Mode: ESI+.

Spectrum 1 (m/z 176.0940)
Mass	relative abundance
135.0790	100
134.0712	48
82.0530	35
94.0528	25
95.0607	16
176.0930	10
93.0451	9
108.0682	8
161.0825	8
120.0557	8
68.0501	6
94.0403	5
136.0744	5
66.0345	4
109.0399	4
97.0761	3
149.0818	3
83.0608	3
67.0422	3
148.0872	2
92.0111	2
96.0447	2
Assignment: Composition C8H10N5+; not identified further. Confidence 0.99. RT = 7.5 min.
Fragment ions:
  m/z 176.0930 C8H10N5+ precursor
  m/z 135.0790 C7H9N3+•
  m/z 134.0712 C7H8N3+ (loss of CH2N2)
  m/z 120.0557 C6H6N3+ (loss of C2H4N2)
  m/z 95.0607 C5H7N2+ (loss of C3H3N3)
  m/z 94.0528 C5H6N2+•
  m/z 94.0403 C4H4N3+ (loss of C4H6N2)
  m/z 93.0451 C5H5N2+ (loss of C3H5N3)
  m/z 68.0501 C4H6N+

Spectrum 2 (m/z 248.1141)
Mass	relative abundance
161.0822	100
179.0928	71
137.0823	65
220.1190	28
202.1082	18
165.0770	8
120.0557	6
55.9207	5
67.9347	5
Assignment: Best ion formula, uncertain: C11H14N5O2+. Confidence 0.61. RT = 7.5 min.
Fragment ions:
  m/z 220.1190 C10H14N5O+ (loss of CO)
  m/z 202.1082 C10H12N5+ (loss of CH2O2)
  m/z 179.0928 C8H11N4O+ (loss of C3H3NO)
  m/z 165.0770 C7H9N4O+ (loss of C4H5NO)
  m/z 161.0822 C8H9N4+ (loss of C3H5NO2)
  m/z 137.0823 C6H9N4+
  m/z 120.0557 C6H6N3+

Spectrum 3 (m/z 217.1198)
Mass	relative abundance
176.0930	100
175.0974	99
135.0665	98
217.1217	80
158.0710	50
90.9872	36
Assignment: Composition C10H13N6+; not identified further. Confidence 0.93. RT = 7.4 min.
Fragment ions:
  m/z 217.1217 C10H13N6+ precursor
  m/z 176.0930 C8H10N5+ (loss of C2H3N)
  m/z 175.0974 C9H11N4+ (loss of CH2N2)
  m/z 158.0710 C9H8N3+ (loss of CH5N3)
  m/z 135.0665 C6H7N4+ (loss of C4H6N2)

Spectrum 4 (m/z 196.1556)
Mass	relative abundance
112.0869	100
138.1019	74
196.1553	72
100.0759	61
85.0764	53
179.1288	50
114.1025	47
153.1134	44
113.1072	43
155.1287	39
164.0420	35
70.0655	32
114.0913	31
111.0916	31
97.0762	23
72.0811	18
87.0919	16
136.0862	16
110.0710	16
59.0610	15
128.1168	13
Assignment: Composition C9H18N5+; not identified further. Confidence 0.99. RT = 6.9 min.
Fragment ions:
  m/z 196.1553 C9H18N5+ precursor
  m/z 179.1288 C9H15N4+ (loss of NH3)
  m/z 155.1287 C7H15N4+ (loss of C2H3N)
  m/z 153.1134 C7H13N4+ (loss of C2H5N)
  m/z 138.1019 C7H12N3+ (loss of C2H6N2)
  m/z 136.0862 C7H10N3+ (loss of C2H8N2)
  m/z 114.1025 C5H12N3+ (loss of C4H6N2)
  m/z 113.1072 C6H13N2+ (loss of C3H5N3)
  m/z 112.0869 C5H10N3+ (loss of C4H8N2)
  m/z 111.0916 C6H11N2+ (loss of C3H7N3)
  m/z 110.0710 C5H8N3+ (loss of C4H10N2)
  m/z 97.0762 C5H9N2+ (loss of C4H9N3)
  m/z 87.0919 C4H11N2+
  m/z 85.0764 C4H9N2+
  m/z 72.0811 C4H10N+
  m/z 70.0655 C4H8N+
  m/z 59.0610 C2H7N2+

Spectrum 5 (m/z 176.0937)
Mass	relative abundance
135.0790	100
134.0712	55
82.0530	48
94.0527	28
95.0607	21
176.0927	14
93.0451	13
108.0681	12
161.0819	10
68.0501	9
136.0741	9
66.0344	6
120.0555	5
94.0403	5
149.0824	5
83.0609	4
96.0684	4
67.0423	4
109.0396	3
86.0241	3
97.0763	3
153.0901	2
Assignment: Composition C8H10N5+; not identified further. Confidence 0.99. RT = 7.3 min.
Fragment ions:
  m/z 176.0927 C8H10N5+ precursor
  m/z 149.0824 C7H9N4+ (loss of HCN)
  m/z 135.0790 C7H9N3+•
  m/z 134.0712 C7H8N3+ (loss of CH2N2)
  m/z 120.0555 C6H6N3+ (loss of C2H4N2)
  m/z 108.0681 C6H8N2+•
  m/z 95.0607 C5H7N2+ (loss of C3H3N3)
  m/z 94.0527 C5H6N2+•
  m/z 94.0403 C4H4N3+ (loss of C4H6N2)
  m/z 93.0451 C5H5N2+ (loss of C3H5N3)
  m/z 83.0609 C4H7N2+ (loss of C4H3N3)
  m/z 68.0501 C4H6N+
  m/z 66.0344 C4H4N+

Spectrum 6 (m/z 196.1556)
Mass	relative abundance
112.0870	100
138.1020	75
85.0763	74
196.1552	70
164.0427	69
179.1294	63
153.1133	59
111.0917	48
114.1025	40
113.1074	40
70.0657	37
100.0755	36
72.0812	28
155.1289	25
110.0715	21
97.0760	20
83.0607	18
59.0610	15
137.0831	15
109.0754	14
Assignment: Composition C9H18N5+; not identified further. Confidence 0.99. RT = 7.2 min.
Fragment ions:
  m/z 196.1552 C9H18N5+ precursor
  m/z 179.1294 C9H15N4+ (loss of NH3)
  m/z 155.1289 C7H15N4+ (loss of C2H3N)
  m/z 153.1133 C7H13N4+ (loss of C2H5N)
  m/z 138.1020 C7H12N3+ (loss of C2H6N2)
  m/z 137.0831 C6H9N4+ (loss of C3H9N)
  m/z 114.1025 C5H12N3+ (loss of C4H6N2)
  m/z 113.1074 C6H13N2+ (loss of C3H5N3)
  m/z 112.0870 C5H10N3+ (loss of C4H8N2)
  m/z 111.0917 C6H11N2+ (loss of C3H7N3)
  m/z 110.0715 C5H8N3+ (loss of C4H10N2)
  m/z 109.0754 C6H9N2+ (loss of C3H9N3)
  m/z 97.0760 C5H9N2+ (loss of C4H9N3)
  m/z 85.0763 C4H9N2+
  m/z 83.0607 C4H7N2+
  m/z 72.0812 C4H10N+
  m/z 70.0657 C4H8N+
  m/z 59.0610 C2H7N2+

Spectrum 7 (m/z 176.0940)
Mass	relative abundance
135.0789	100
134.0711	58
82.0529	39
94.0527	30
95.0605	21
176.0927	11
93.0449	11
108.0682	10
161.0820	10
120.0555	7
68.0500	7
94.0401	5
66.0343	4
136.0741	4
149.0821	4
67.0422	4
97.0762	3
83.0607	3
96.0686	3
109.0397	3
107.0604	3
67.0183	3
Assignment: Composition C8H10N5+; not identified further. Confidence 0.99. RT = 7.8 min.
Fragment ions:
  m/z 176.0927 C8H10N5+ precursor
  m/z 135.0789 C7H9N3+•
  m/z 134.0711 C7H8N3+ (loss of CH2N2)
  m/z 120.0555 C6H6N3+ (loss of C2H4N2)
  m/z 108.0682 C6H8N2+•
  m/z 95.0605 C5H7N2+ (loss of C3H3N3)
  m/z 94.0527 C5H6N2+•
  m/z 94.0401 C4H4N3+ (loss of C4H6N2)
  m/z 93.0449 C5H5N2+ (loss of C3H5N3)
  m/z 68.0500 C4H6N+
  m/z 66.0343 C4H4N+

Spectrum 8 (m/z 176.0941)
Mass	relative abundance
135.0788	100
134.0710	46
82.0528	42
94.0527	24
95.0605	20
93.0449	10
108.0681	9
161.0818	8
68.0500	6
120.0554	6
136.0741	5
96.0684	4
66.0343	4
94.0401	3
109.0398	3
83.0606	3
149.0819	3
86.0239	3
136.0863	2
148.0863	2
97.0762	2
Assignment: Composition C8H10N5+; not identified further. Confidence 0.99. RT = 7.4 min.
Fragment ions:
  m/z 135.0788 C7H9N3+•
  m/z 134.0710 C7H8N3+ (loss of CH2N2)
  m/z 120.0554 C6H6N3+ (loss of C2H4N2)
  m/z 95.0605 C5H7N2+ (loss of C3H3N3)
  m/z 94.0527 C5H6N2+•
  m/z 93.0449 C5H5N2+ (loss of C3H5N3)
  m/z 68.0500 C4H6N+

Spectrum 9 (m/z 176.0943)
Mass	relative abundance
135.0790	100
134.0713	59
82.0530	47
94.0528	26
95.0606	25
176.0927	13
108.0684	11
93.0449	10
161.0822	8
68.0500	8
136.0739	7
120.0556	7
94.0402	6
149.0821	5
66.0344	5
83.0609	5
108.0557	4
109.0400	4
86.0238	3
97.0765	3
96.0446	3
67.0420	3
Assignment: Composition C8H10N5+; not identified further. Confidence 0.99. RT = 7.4 min.
Fragment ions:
  m/z 176.0927 C8H10N5+ precursor
  m/z 149.0821 C7H9N4+ (loss of HCN)
  m/z 135.0790 C7H9N3+•
  m/z 134.0713 C7H8N3+ (loss of CH2N2)
  m/z 120.0556 C6H6N3+ (loss of C2H4N2)
  m/z 108.0684 C6H8N2+•
  m/z 108.0557 C5H6N3+ (loss of C3H4N2)
  m/z 95.0606 C5H7N2+ (loss of C3H3N3)
  m/z 94.0528 C5H6N2+•
  m/z 94.0402 C4H4N3+ (loss of C4H6N2)
  m/z 93.0449 C5H5N2+ (loss of C3H5N3)
  m/z 83.0609 C4H7N2+ (loss of C4H3N3)
  m/z 68.0500 C4H6N+
  m/z 66.0344 C4H4N+

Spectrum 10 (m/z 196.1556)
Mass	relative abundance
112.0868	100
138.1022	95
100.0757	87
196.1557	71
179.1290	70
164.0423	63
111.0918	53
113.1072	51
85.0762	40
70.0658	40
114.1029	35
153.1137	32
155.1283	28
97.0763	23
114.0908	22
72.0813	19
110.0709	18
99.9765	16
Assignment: Composition C9H18N5+; not identified further. Confidence 0.99. RT = 7.0 min.
Fragment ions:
  m/z 196.1557 C9H18N5+ precursor
  m/z 179.1290 C9H15N4+ (loss of NH3)
  m/z 155.1283 C7H15N4+ (loss of C2H3N)
  m/z 153.1137 C7H13N4+ (loss of C2H5N)
  m/z 138.1022 C7H12N3+ (loss of C2H6N2)
  m/z 114.1029 C5H12N3+ (loss of C4H6N2)
  m/z 113.1072 C6H13N2+ (loss of C3H5N3)
  m/z 112.0868 C5H10N3+ (loss of C4H8N2)
  m/z 111.0918 C6H11N2+ (loss of C3H7N3)
  m/z 110.0709 C5H8N3+ (loss of C4H10N2)
  m/z 97.0763 C5H9N2+ (loss of C4H9N3)
  m/z 85.0762 C4H9N2+
  m/z 72.0813 C4H10N+
  m/z 70.0658 C4H8N+

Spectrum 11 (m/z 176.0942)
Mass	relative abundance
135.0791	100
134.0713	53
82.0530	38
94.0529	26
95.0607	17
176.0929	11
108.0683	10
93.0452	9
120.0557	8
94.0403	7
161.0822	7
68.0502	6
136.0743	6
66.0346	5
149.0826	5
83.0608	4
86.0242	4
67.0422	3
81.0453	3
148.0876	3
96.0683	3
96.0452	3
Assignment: Composition C8H10N5+; not identified further. Confidence 0.99. RT = 7.6 min.
Fragment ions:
  m/z 176.0929 C8H10N5+ precursor
  m/z 149.0826 C7H9N4+ (loss of HCN)
  m/z 135.0791 C7H9N3+•
  m/z 134.0713 C7H8N3+ (loss of CH2N2)
  m/z 120.0557 C6H6N3+ (loss of C2H4N2)
  m/z 95.0607 C5H7N2+ (loss of C3H3N3)
  m/z 94.0529 C5H6N2+•
  m/z 94.0403 C4H4N3+ (loss of C4H6N2)
  m/z 93.0452 C5H5N2+ (loss of C3H5N3)
  m/z 68.0502 C4H6N+
  m/z 66.0346 C4H4N+

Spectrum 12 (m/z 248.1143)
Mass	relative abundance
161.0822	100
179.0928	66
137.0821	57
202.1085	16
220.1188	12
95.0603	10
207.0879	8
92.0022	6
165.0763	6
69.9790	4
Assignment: Best ion formula, uncertain: C11H14N5O2+. Confidence 0.61. RT = 7.6 min.
Fragment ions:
  m/z 220.1188 C10H14N5O+ (loss of CO)
  m/z 207.0879 C9H11N4O2+ (loss of C2H3N)
  m/z 202.1085 C10H12N5+ (loss of CH2O2)
  m/z 179.0928 C8H11N4O+ (loss of C3H3NO)
  m/z 165.0763 C7H9N4O+ (loss of C4H5NO)
  m/z 161.0822 C8H9N4+ (loss of C3H5NO2)
  m/z 137.0821 C6H9N4+
  m/z 95.0603 C5H7N2+

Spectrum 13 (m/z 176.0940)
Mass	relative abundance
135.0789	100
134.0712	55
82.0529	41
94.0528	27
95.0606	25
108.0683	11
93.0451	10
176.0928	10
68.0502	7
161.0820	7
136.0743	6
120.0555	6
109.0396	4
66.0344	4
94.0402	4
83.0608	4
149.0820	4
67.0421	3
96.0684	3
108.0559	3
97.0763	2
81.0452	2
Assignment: Composition C8H10N5+; not identified further. Confidence 0.99. RT = 7.5 min.
Fragment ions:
  m/z 176.0928 C8H10N5+ precursor
  m/z 135.0789 C7H9N3+•
  m/z 134.0712 C7H8N3+ (loss of CH2N2)
  m/z 120.0555 C6H6N3+ (loss of C2H4N2)
  m/z 108.0683 C6H8N2+•
  m/z 95.0606 C5H7N2+ (loss of C3H3N3)
  m/z 94.0528 C5H6N2+•
  m/z 94.0402 C4H4N3+ (loss of C4H6N2)
  m/z 93.0451 C5H5N2+ (loss of C3H5N3)
  m/z 68.0502 C4H6N+
  m/z 66.0344 C4H4N+

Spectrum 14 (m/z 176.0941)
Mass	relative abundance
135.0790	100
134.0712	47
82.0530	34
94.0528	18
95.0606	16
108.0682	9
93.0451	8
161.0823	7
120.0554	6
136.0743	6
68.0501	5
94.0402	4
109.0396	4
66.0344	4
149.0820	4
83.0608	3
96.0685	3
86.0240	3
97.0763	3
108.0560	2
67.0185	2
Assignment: Composition C8H10N5+; not identified further. Confidence 0.99. RT = 7.7 min.
Fragment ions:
  m/z 135.0790 C7H9N3+•
  m/z 134.0712 C7H8N3+ (loss of CH2N2)
  m/z 120.0554 C6H6N3+ (loss of C2H4N2)
  m/z 95.0606 C5H7N2+ (loss of C3H3N3)
  m/z 94.0528 C5H6N2+•
  m/z 94.0402 C4H4N3+ (loss of C4H6N2)
  m/z 93.0451 C5H5N2+ (loss of C3H5N3)
  m/z 68.0501 C4H6N+

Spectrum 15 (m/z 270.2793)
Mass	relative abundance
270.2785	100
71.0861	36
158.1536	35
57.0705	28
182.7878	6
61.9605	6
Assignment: Ion C17H36NO+, likely [M+H]+ of C17H35NO; structure open. Confidence 0.97. RT = 5.8 min.
Candidates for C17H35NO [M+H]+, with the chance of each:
  N,N-bis(2-ethylhexyl)formamide, CCCCC(CC)CN(C=O)CC(CC)CCCC (0.28)
  N,N-dioctylformamide, CCCCCCCCN(C=O)CCCCCCCC (0.06)
  N-octylnonanamide, CCCCCCCCNC(=O)CCCCCCCC (0.04)
  none of these (0.62)
Fragment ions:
  m/z 270.2785 C17H36NO+ precursor
  m/z 158.1536 C9H20NO+
  m/z 71.0861 C5H11+
  m/z 57.0705 C4H9+

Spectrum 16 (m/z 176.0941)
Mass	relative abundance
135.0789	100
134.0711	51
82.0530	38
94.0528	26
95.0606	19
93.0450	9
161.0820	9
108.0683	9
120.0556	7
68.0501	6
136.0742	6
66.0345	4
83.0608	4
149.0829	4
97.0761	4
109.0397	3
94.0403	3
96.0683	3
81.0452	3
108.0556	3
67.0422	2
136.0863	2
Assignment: Composition C8H10N5+; not identified further. Confidence 0.99. RT = 7.7 min.
Fragment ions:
  m/z 135.0789 C7H9N3+•
  m/z 134.0711 C7H8N3+ (loss of CH2N2)
  m/z 120.0556 C6H6N3+ (loss of C2H4N2)
  m/z 95.0606 C5H7N2+ (loss of C3H3N3)
  m/z 94.0528 C5H6N2+•
  m/z 93.0450 C5H5N2+ (loss of C3H5N3)
  m/z 68.0501 C4H6N+
  m/z 66.0345 C4H4N+

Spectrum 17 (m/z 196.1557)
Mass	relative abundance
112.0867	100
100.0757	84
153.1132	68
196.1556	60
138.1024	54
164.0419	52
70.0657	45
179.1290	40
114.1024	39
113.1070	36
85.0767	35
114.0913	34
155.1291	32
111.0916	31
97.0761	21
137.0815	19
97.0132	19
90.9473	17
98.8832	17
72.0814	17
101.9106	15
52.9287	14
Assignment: Composition C9H18N5+; not identified further. Confidence 0.99. RT = 7.0 min.
Fragment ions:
  m/z 196.1556 C9H18N5+ precursor
  m/z 179.1290 C9H15N4+ (loss of NH3)
  m/z 155.1291 C7H15N4+ (loss of C2H3N)
  m/z 153.1132 C7H13N4+ (loss of C2H5N)
  m/z 138.1024 C7H12N3+ (loss of C2H6N2)
  m/z 137.0815 C6H9N4+ (loss of C3H9N)
  m/z 114.1024 C5H12N3+ (loss of C4H6N2)
  m/z 113.1070 C6H13N2+ (loss of C3H5N3)
  m/z 112.0867 C5H10N3+ (loss of C4H8N2)
  m/z 111.0916 C6H11N2+ (loss of C3H7N3)
  m/z 97.0761 C5H9N2+ (loss of C4H9N3)
  m/z 85.0767 C4H9N2+
  m/z 72.0814 C4H10N+
  m/z 70.0657 C4H8N+

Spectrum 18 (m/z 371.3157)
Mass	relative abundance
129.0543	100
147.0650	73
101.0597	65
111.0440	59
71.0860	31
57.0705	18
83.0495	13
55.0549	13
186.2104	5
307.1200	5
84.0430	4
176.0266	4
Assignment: Di(2-ethylhexyl) adipate, C22H42O4, [M+H]+, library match (level 2). SMILES CCCCC(CC)COC(=O)CCCCC(=O)OCC(CC)CCCC. Compound class: Lipids and lipid-like molecules / Fatty Acyls. RT = 6.8 min.
Fragment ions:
  m/z 147.0650 C6H11O4+
  m/z 129.0543 C6H9O3+
  m/z 111.0440 C6H7O2+
  m/z 101.0597 C5H9O2+
  m/z 83.0495 C5H7O+
  m/z 71.0860 C5H11+
  m/z 57.0705 C4H9+ (piece *CCCC)
  m/z 55.0549 C4H7+

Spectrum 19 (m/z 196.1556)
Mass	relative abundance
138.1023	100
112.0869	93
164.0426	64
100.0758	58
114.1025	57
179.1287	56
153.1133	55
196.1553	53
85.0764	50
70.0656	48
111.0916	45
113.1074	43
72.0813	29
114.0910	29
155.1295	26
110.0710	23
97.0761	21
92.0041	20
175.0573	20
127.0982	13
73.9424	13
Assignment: Composition C9H18N5+; not identified further. Confidence 0.99. RT = 7.1 min.
Fragment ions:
  m/z 196.1553 C9H18N5+ precursor
  m/z 179.1287 C9H15N4+ (loss of NH3)
  m/z 155.1295 C7H15N4+ (loss of C2H3N)
  m/z 153.1133 C7H13N4+ (loss of C2H5N)
  m/z 138.1023 C7H12N3+ (loss of C2H6N2)
  m/z 127.0982 C5H11N4+ (loss of C4H7N)
  m/z 114.1025 C5H12N3+ (loss of C4H6N2)
  m/z 113.1074 C6H13N2+ (loss of C3H5N3)
  m/z 112.0869 C5H10N3+ (loss of C4H8N2)
  m/z 111.0916 C6H11N2+ (loss of C3H7N3)
  m/z 110.0710 C5H8N3+ (loss of C4H10N2)
  m/z 97.0761 C5H9N2+ (loss of C4H9N3)
  m/z 85.0764 C4H9N2+
  m/z 72.0813 C4H10N+
  m/z 70.0656 C4H8N+

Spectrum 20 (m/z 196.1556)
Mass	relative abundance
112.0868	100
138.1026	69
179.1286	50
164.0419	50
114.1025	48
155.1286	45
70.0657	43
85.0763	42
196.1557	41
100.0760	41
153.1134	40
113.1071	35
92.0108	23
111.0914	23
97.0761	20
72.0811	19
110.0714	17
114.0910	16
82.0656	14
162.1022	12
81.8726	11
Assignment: Composition C9H18N5+; not identified further. Confidence 0.99. RT = 7.0 min.
Fragment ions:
  m/z 196.1557 C9H18N5+ precursor
  m/z 179.1286 C9H15N4+ (loss of NH3)
  m/z 155.1286 C7H15N4+ (loss of C2H3N)
  m/z 153.1134 C7H13N4+ (loss of C2H5N)
  m/z 138.1026 C7H12N3+ (loss of C2H6N2)
  m/z 114.1025 C5H12N3+ (loss of C4H6N2)
  m/z 113.1071 C6H13N2+ (loss of C3H5N3)
  m/z 112.0868 C5H10N3+ (loss of C4H8N2)
  m/z 111.0914 C6H11N2+ (loss of C3H7N3)
  m/z 110.0714 C5H8N3+ (loss of C4H10N2)
  m/z 97.0761 C5H9N2+ (loss of C4H9N3)
  m/z 85.0763 C4H9N2+
  m/z 82.0656 C5H8N+
  m/z 72.0811 C4H10N+
  m/z 70.0657 C4H8N+

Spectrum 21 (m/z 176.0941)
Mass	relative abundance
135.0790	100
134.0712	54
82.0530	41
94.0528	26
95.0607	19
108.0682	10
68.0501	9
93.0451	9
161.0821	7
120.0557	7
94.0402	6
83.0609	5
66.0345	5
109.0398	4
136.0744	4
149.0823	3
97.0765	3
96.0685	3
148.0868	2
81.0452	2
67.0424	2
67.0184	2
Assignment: Composition C8H10N5+; not identified further. Confidence 0.99. RT = 7.7 min.
Fragment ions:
  m/z 135.0790 C7H9N3+•
  m/z 134.0712 C7H8N3+ (loss of CH2N2)
  m/z 120.0557 C6H6N3+ (loss of C2H4N2)
  m/z 95.0607 C5H7N2+ (loss of C3H3N3)
  m/z 94.0528 C5H6N2+•
  m/z 94.0402 C4H4N3+ (loss of C4H6N2)
  m/z 93.0451 C5H5N2+ (loss of C3H5N3)
  m/z 83.0609 C4H7N2+ (loss of C4H3N3)
  m/z 68.0501 C4H6N+
  m/z 66.0345 C4H4N+

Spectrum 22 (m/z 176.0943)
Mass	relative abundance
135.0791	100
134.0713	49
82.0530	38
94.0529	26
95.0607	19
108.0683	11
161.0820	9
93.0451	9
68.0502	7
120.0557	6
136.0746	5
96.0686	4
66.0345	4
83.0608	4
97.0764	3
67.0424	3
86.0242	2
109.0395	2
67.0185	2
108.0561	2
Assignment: Composition C8H10N5+; not identified further. Confidence 0.99. RT = 7.6 min.
Fragment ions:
  m/z 135.0791 C7H9N3+•
  m/z 134.0713 C7H8N3+ (loss of CH2N2)
  m/z 120.0557 C6H6N3+ (loss of C2H4N2)
  m/z 108.0683 C6H8N2+•
  m/z 95.0607 C5H7N2+ (loss of C3H3N3)
  m/z 94.0529 C5H6N2+•
  m/z 93.0451 C5H5N2+ (loss of C3H5N3)
  m/z 68.0502 C4H6N+

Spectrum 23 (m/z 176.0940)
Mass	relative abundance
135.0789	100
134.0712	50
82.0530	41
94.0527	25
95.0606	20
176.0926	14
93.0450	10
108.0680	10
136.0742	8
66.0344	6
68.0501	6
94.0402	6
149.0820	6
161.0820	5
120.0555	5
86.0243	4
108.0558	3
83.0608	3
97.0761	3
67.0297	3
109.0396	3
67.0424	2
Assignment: Composition C8H10N5+; not identified further. Confidence 0.99. RT = 7.3 min.
Fragment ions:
  m/z 176.0926 C8H10N5+ precursor
  m/z 149.0820 C7H9N4+ (loss of HCN)
  m/z 135.0789 C7H9N3+•
  m/z 134.0712 C7H8N3+ (loss of CH2N2)
  m/z 120.0555 C6H6N3+ (loss of C2H4N2)
  m/z 95.0606 C5H7N2+ (loss of C3H3N3)
  m/z 94.0527 C5H6N2+•
  m/z 94.0402 C4H4N3+ (loss of C4H6N2)
  m/z 93.0450 C5H5N2+ (loss of C3H5N3)
  m/z 68.0501 C4H6N+
  m/z 66.0344 C4H4N+

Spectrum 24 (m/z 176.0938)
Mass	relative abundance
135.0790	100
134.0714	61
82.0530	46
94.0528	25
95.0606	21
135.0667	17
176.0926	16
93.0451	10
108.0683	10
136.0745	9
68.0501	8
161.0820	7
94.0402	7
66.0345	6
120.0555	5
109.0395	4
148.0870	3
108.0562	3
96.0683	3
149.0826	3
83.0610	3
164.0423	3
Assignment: Composition C8H10N5+; not identified further. Confidence 0.99. RT = 7.3 min.
Fragment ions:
  m/z 176.0926 C8H10N5+ precursor
  m/z 135.0790 C7H9N3+•
  m/z 135.0667 C6H7N4+ (loss of C2H3N)
  m/z 134.0714 C7H8N3+ (loss of CH2N2)
  m/z 120.0555 C6H6N3+ (loss of C2H4N2)
  m/z 108.0683 C6H8N2+•
  m/z 95.0606 C5H7N2+ (loss of C3H3N3)
  m/z 94.0528 C5H6N2+•
  m/z 94.0402 C4H4N3+ (loss of C4H6N2)
  m/z 93.0451 C5H5N2+ (loss of C3H5N3)
  m/z 68.0501 C4H6N+
  m/z 66.0345 C4H4N+

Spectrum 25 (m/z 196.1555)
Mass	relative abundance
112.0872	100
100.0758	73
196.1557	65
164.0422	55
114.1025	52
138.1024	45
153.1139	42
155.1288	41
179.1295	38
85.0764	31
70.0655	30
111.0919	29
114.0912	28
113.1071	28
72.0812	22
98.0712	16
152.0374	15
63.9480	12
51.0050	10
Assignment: Composition C9H18N5+; not identified further. Confidence 0.94. RT = 6.8 min.
Fragment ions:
  m/z 196.1557 C9H18N5+ precursor
  m/z 179.1295 C9H15N4+ (loss of NH3)
  m/z 155.1288 C7H15N4+ (loss of C2H3N)
  m/z 153.1139 C7H13N4+ (loss of C2H5N)
  m/z 138.1024 C7H12N3+ (loss of C2H6N2)
  m/z 114.1025 C5H12N3+ (loss of C4H6N2)
  m/z 113.1071 C6H13N2+ (loss of C3H5N3)
  m/z 112.0872 C5H10N3+ (loss of C4H8N2)
  m/z 111.0919 C6H11N2+ (loss of C3H7N3)
  m/z 98.0712 C4H8N3+ (loss of C5H10N2)
  m/z 85.0764 C4H9N2+
  m/z 72.0812 C4H10N+
  m/z 70.0655 C4H8N+

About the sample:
Instrument: LTQ Orbitrap
Preparation in this study: Pure compounds analysed by LC-MS/MS on an LTQ Orbitrap in positive ion mode.
Method: LTQ Orbitrap, positive mode
Material: pure plant-isolated natural compound
Run type: standard
Data set: MSMS-Chooser-[PF078-Stds-01]
